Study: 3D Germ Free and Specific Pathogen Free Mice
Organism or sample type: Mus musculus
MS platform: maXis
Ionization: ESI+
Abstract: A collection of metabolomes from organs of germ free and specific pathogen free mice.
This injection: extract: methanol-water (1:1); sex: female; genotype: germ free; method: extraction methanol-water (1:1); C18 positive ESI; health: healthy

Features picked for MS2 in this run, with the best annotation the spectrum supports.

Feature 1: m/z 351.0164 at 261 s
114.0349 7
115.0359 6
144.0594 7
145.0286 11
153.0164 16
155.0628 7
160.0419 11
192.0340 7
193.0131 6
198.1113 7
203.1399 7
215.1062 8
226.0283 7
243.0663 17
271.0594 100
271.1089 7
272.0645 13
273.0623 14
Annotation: The ion is C15H11O8S+.
Structure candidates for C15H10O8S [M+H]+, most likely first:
  0.17 Genistein 7-sulfate, O=c1c(-c2ccc(O)cc2)coc2cc(OS(=O)(=O)O)cc(O)c12
  0.04 O=c1cc(-c2cccc(OS(=O)(=O)O)c2)oc2cc(O)c(O)cc12
  0.79 something else
Annotated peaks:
  145.0286 C9H5O2+
  193.0131 C9H5O5+
  243.0663 C14H11O4+
  271.0594 C15H11O5+ (SO3 lost)

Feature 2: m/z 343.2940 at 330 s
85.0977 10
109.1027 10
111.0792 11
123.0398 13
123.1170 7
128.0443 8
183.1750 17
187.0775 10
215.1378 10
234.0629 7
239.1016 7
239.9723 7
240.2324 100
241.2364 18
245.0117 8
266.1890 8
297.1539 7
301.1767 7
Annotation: The ion is C19H39N2O3+.
Annotated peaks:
  123.1170 C9H15+
  183.1750 C12H23O+
  215.1378 C10H19N2O3+
  240.2324 C15H30NO+

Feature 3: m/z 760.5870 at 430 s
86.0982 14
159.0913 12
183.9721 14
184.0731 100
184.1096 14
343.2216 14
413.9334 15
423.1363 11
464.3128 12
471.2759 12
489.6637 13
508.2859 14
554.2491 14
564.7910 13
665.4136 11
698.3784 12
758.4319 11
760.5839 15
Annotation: [M+H]+ of PC 34:1, C42H82NO8P (rule-based lipid annotation).
Annotated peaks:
  184.0731 C5H15NO4P+
  184.1096 C6H19NO3P+
  464.3128 C23H47NO6P+
  760.5839 precursor
